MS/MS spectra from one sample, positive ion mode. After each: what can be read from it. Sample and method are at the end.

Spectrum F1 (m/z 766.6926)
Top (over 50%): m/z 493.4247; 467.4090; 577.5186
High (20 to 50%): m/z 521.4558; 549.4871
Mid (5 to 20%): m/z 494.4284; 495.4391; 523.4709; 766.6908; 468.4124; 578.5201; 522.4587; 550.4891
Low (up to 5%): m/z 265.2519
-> triacylglycerol; TG 44:1; C47H88O6; [M+NH4]+.
Peak assignments: 467.4090: C29H55O4+ | 493.4247: C31H57O4+ | 495.4391: C31H59O4+ | 521.4558: C33H61O4+ | 523.4709: C33H63O4+ | 549.4871: C35H65O4+ | 577.5186: C37H69O4+ | 766.6908: precursor

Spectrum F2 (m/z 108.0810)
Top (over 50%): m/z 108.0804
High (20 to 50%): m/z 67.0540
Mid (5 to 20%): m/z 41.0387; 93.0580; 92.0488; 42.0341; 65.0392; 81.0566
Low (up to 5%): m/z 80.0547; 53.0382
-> Composition C7H10N+; not identified further. Class: Pyridines and derivatives. Estimated probability 1.00.
Peak assignments: 41.0387: C3H5+ (C4H5N lost) | 42.0341: C2H4N+ (C5H6 lost) | 53.0382: C4H5+ (C3H5N lost) | 65.0392: C5H5+ (C2H5N lost) | 67.0540: C5H7+ (C2H3N lost) | 92.0488: C6H6N+ (CH4 lost) | 93.0580: C6H7N+• | 108.0804: precursor

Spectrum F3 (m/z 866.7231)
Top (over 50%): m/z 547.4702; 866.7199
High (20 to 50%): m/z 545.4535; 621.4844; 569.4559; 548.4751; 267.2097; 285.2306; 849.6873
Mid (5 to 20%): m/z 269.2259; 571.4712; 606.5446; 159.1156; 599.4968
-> [M+NH4]+ of TG 52:7, C55H92O6 (rule-based lipid annotation).
Peak assignments: 267.2097: C20H27+ | 269.2259: C20H29+ | 547.4702: C35H63O4+ | 569.4559: C37H61O4+ | 571.4712: C37H63O4+ | 606.5446: C38H72NO4+ | 866.7199: precursor

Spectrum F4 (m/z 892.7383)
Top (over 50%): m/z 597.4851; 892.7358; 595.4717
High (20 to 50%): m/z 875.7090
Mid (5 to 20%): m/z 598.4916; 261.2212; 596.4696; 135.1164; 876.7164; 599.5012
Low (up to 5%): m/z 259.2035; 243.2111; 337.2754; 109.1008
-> [M+NH4]+ of TG 54:8, C57H94O6 (rule-based lipid annotation).
Peak assignments: 109.1008: C8H13+ | 135.1164: C10H15+ | 243.2111: C18H27+ | 261.2212: C18H29O+ | 595.4717: C39H63O4+ | 599.5012: C39H67O4+ | 875.7090: C57H95O6+ (NH3 lost) | 892.7358: precursor

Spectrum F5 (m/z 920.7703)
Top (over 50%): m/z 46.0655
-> Not annotated.

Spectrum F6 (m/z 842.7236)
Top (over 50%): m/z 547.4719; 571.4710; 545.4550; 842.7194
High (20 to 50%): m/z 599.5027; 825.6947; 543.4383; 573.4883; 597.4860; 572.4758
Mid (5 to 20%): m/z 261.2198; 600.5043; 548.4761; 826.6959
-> Level 3: TG 50:5 | C53H92O6 | [M+NH4]+.
Peak assignments: 545.4550: C35H61O4+ | 547.4719: C35H63O4+ | 571.4710: C37H63O4+ | 573.4883: C37H65O4+ | 597.4860: C39H65O4+ | 599.5027: C39H67O4+ | 825.6947: C53H93O6+ (NH3 lost) | 842.7194: precursor

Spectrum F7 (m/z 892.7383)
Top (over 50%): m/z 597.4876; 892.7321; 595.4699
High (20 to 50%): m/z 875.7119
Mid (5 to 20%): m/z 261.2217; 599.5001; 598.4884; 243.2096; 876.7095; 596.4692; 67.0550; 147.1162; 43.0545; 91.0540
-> Lipid: TG 54:8 (C57H94O6, [M+NH4]+).
Peak assignments: 43.0545: C3H7+ | 67.0550: C5H7+ | 91.0540: C7H7+ | 147.1162: C11H15+ | 243.2096: C18H27+ | 261.2217: C18H29O+ | 595.4699: C39H63O4+ | 597.4876: C39H65O4+ | 875.7119: C57H95O6+ (NH3 lost) | 876.7095: C56H94NO6+ (CH4 lost) | 892.7321: precursor

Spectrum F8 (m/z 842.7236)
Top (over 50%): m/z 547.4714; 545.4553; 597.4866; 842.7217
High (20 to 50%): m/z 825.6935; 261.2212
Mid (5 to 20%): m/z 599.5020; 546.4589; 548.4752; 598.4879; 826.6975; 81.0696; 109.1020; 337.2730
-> triacylglycerol; TG 50:5; C53H92O6; [M+NH4]+.
Peak assignments: 81.0696: C6H9+ | 109.1020: C8H13+ | 261.2212: C18H29O+ | 337.2730: C21H37O3+ | 545.4553: C35H61O4+ | 547.4714: C35H63O4+ | 597.4866: C39H65O4+ | 599.5020: C39H67O4+ | 825.6935: C53H93O6+ (NH3 lost) | 842.7217: precursor

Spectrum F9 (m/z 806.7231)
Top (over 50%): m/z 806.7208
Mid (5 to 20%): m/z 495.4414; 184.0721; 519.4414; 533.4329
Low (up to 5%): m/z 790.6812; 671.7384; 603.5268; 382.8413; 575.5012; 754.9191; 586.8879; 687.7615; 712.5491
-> Unassigned.

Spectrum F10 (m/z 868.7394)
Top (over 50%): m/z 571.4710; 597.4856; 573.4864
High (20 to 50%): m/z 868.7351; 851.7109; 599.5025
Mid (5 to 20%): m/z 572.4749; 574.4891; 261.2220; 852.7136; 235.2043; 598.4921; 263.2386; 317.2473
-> triacylglycerol; TG 52:6; C55H94O6; [M+NH4]+.
Peak assignments: 261.2220: C18H29O+ | 317.2473: C21H33O2+ | 571.4710: C37H63O4+ | 573.4864: C37H65O4+ | 597.4856: C39H65O4+ | 599.5025: C39H67O4+ | 851.7109: C55H95O6+ (NH3 lost) | 868.7351: precursor

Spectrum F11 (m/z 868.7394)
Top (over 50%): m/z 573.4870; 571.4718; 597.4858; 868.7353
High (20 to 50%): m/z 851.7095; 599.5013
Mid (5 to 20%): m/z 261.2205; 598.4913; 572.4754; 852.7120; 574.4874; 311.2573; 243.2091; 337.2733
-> Level 3: TG 52:6 | C55H94O6 | [M+NH4]+.
Peak assignments: 261.2205: C18H29O+ | 311.2573: C19H35O3+ | 337.2733: C21H37O3+ | 571.4718: C37H63O4+ | 573.4870: C37H65O4+ | 597.4858: C39H65O4+ | 599.5013: C39H67O4+ | 851.7095: C55H95O6+ (NH3 lost) | 868.7353: precursor

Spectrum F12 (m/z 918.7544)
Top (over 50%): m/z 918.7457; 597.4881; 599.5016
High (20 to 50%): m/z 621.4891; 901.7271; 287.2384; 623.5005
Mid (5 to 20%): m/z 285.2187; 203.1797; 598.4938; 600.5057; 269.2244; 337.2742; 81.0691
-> Lipid: TG 56:9 (C59H96O6, [M+NH4]+).
Peak assignments: 81.0691: C6H9+ | 203.1797: C15H23+ | 337.2742: C21H37O3+ | 597.4881: C39H65O4+ | 599.5016: C39H67O4+ | 621.4891: C41H65O4+ | 901.7271: C59H97O6+ (NH3 lost) | 918.7457: precursor

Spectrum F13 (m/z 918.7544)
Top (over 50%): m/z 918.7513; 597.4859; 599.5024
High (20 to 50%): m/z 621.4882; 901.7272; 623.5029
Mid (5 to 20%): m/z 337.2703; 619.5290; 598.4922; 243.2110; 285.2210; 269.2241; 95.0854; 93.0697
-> [M+NH4]+ of TG 56:9, C59H96O6 (rule-based lipid annotation).
Peak assignments: 93.0697: C7H9+ | 95.0854: C7H11+ | 243.2110: C18H27+ | 285.2210: C20H29O+ | 597.4859: C39H65O4+ | 599.5024: C39H67O4+ | 619.5290: C39H71O5+ | 621.4882: C41H65O4+ | 623.5029: C41H67O4+ | 901.7272: C59H97O6+ (NH3 lost) | 918.7513: precursor

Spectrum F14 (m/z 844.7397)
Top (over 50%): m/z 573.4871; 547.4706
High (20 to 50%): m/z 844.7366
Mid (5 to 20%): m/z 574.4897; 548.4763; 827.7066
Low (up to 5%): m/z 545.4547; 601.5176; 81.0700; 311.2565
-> triacylglycerol; TG 50:4; C53H94O6; [M+NH4]+.
Peak assignments: 545.4547: C35H61O4+ | 547.4706: C35H63O4+ | 573.4871: C37H65O4+ | 601.5176: C39H69O4+ | 844.7366: precursor

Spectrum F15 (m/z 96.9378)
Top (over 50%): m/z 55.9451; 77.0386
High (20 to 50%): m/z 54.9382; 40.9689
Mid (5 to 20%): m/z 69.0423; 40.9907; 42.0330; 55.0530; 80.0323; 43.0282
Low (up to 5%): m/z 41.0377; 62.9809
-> Unassigned.

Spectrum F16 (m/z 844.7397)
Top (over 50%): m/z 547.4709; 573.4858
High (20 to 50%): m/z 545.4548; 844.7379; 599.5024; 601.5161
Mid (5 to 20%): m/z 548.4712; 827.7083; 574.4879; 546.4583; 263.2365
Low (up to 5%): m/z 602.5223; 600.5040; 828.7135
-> Level 3: TG 50:4 | C53H94O6 | [M+NH4]+.
Peak assignments: 263.2365: C18H31O+ | 545.4548: C35H61O4+ | 547.4709: C35H63O4+ | 573.4858: C37H65O4+ | 599.5024: C39H67O4+ | 844.7379: precursor

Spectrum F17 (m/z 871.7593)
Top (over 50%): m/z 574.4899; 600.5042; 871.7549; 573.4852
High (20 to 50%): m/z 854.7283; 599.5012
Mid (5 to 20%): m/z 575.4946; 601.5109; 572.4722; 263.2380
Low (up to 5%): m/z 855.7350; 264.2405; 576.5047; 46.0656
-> Not annotated.

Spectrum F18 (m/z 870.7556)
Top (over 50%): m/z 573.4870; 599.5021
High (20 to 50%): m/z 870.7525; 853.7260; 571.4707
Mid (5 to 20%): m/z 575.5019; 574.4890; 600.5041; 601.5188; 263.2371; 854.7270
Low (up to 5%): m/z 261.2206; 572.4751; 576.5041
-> Lipid: TG 52:5 (C55H96O6, [M+NH4]+).
Peak assignments: 261.2206: C18H29O+ | 263.2371: C18H31O+ | 571.4707: C37H63O4+ | 573.4870: C37H65O4+ | 575.5019: C37H67O4+ | 599.5021: C39H67O4+ | 601.5188: C39H69O4+ | 853.7260: C55H97O6+ (NH3 lost) | 870.7525: precursor

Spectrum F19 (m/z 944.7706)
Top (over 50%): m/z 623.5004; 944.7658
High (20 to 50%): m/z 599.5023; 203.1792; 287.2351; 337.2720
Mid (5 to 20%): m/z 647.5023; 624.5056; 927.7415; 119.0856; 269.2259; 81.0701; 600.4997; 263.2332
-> Lipid: TG 58:10 (C61H98O6, [M+NH4]+).
Peak assignments: 81.0701: C6H9+ | 119.0856: C9H11+ | 203.1792: C15H23+ | 269.2259: C20H29+ | 599.5023: C39H67O4+ | 600.4997: C38H66NO4+ | 647.5023: C43H67O4+ | 927.7415: C61H99O6+ (NH3 lost) | 944.7658: precursor

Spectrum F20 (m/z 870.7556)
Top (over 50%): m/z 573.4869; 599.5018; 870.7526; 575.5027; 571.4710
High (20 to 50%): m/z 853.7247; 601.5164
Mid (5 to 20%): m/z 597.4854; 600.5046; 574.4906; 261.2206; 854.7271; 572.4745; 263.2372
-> [M+NH4]+ of TG 52:5, C55H96O6 (rule-based lipid annotation).
Peak assignments: 261.2206: C18H29O+ | 263.2372: C18H31O+ | 571.4710: C37H63O4+ | 573.4869: C37H65O4+ | 575.5027: C37H67O4+ | 597.4854: C39H65O4+ | 599.5018: C39H67O4+ | 853.7247: C55H97O6+ (NH3 lost) | 870.7526: precursor

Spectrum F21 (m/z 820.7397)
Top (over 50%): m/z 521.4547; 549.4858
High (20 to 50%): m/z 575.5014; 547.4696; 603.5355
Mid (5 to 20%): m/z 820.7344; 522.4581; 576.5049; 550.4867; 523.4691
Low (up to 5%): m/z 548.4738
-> Level 3: TG 48:2 | C51H94O6 | [M+NH4]+.
Peak assignments: 521.4547: C33H61O4+ | 549.4858: C35H65O4+ | 575.5014: C37H67O4+ | 603.5355: C39H71O4+ | 820.7344: precursor

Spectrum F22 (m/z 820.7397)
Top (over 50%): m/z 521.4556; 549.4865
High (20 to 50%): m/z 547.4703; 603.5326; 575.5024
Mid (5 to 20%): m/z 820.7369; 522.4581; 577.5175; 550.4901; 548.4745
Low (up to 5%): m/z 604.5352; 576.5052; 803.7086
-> Lipid: TG 48:2 (C51H94O6, [M+NH4]+).
Peak assignments: 521.4556: C33H61O4+ | 547.4703: C35H63O4+ | 549.4865: C35H65O4+ | 575.5024: C37H67O4+ | 577.5175: C37H69O4+ | 603.5326: C39H71O4+ | 820.7369: precursor

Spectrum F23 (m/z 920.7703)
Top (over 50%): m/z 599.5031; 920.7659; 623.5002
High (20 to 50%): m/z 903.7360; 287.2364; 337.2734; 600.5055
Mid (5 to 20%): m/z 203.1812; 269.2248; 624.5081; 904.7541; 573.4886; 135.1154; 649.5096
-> triacylglycerol; TG 56:8; C59H98O6; [M+NH4]+. Sum composition; the individual chains are not resolved.
Peak assignments: 287.2364: C20H31O+ | 337.2734: C21H37O3+ | 573.4886: C37H65O4+ | 599.5031: C39H67O4+ | 920.7659: precursor

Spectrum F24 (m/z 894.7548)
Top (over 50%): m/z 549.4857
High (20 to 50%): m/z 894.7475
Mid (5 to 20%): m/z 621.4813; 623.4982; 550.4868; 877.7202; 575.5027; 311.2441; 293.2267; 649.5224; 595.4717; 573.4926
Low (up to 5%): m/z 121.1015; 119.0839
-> Level 3: TG 54:7 | C57H96O6 | [M+NH4]+.
Peak assignments: 121.1015: C9H13+ | 293.2267: C22H29+ | 549.4857: C35H65O4+ | 575.5027: C37H67O4+ | 595.4717: C39H63O4+ | 894.7475: precursor

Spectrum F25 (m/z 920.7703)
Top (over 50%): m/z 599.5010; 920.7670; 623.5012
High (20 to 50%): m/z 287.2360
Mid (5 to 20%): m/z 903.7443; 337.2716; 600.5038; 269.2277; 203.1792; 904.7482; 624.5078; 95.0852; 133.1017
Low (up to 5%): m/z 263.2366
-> Lipid: TG 56:8 (C59H98O6, [M+NH4]+). Sum composition; the individual chains are not resolved.
Peak assignments: 95.0852: C7H11+ | 133.1017: C10H13+ | 203.1792: C15H23+ | 263.2366: C18H31O+ | 287.2360: C20H31O+ | 599.5010: C39H67O4+ | 623.5012: C41H67O4+ | 903.7443: C59H99O6+ (NH3 lost) | 920.7670: precursor

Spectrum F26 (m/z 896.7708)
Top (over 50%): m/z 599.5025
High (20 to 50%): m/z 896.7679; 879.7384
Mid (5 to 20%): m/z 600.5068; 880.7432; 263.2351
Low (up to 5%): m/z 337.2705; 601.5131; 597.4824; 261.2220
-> Level 3: TG 54:6 | C57H98O6 | [M+NH4]+. Only the total of carbons and double bonds is known.
Peak assignments: 599.5025: C39H67O4+ | 896.7679: precursor

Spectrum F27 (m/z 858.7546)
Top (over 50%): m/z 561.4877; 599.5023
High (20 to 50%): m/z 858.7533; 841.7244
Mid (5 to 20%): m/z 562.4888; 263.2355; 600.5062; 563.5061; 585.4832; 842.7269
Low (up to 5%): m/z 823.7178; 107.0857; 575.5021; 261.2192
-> triacylglycerol; TG 51:4; C54H96O6; [M+NH4]+.
Peak assignments: 107.0857: C8H11+ | 561.4877: C36H65O4+ | 575.5021: C37H67O4+ | 599.5023: C39H67O4+ | 823.7178: C54H95O5+ (H2O + NH3 lost) | 858.7533: precursor

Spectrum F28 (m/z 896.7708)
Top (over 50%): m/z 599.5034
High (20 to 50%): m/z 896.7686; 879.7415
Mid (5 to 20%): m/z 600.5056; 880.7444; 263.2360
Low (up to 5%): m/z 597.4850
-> triacylglycerol; TG 54:6; C57H98O6; [M+NH4]+.
Peak assignments: 263.2360: C18H31O+ | 599.5034: C39H67O4+ | 879.7415: C57H99O6+ (NH3 lost) | 896.7686: precursor

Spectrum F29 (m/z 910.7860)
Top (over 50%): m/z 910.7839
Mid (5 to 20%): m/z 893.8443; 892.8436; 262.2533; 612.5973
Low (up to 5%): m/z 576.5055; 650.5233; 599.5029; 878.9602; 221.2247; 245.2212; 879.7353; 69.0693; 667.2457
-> No confident match or formula.

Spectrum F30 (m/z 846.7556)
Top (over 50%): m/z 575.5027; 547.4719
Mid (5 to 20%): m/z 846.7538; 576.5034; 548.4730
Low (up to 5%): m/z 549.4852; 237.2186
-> Level 3: TG 50:3 | C53H96O6 | [M+NH4]+.
Peak assignments: 547.4719: C35H63O4+ | 575.5027: C37H67O4+ | 846.7538: precursor

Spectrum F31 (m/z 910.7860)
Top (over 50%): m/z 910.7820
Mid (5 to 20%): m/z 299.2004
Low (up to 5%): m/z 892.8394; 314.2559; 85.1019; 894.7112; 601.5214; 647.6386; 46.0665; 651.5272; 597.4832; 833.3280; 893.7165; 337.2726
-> No confident match or formula.

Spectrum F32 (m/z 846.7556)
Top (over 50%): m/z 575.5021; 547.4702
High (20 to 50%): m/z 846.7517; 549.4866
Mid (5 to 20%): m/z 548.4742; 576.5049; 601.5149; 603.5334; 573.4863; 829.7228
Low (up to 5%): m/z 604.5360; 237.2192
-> [M+NH4]+ of TG 50:3, C53H96O6 (rule-based lipid annotation).
Peak assignments: 547.4702: C35H63O4+ | 549.4866: C35H65O4+ | 573.4863: C37H65O4+ | 575.5021: C37H67O4+ | 603.5334: C39H71O4+ | 846.7517: precursor

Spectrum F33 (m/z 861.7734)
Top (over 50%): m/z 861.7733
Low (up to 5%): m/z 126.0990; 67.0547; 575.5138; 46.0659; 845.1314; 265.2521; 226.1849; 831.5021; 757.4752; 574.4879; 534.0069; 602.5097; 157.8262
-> Unknown.

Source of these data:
Sample origin: Homo sapiens
Acquired on: 6545 Q-TOF LC/MS
Sample: dose: 40 uL injection
Study: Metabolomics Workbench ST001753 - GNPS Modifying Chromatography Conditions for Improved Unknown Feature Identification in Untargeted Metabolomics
Keywords: GNPS
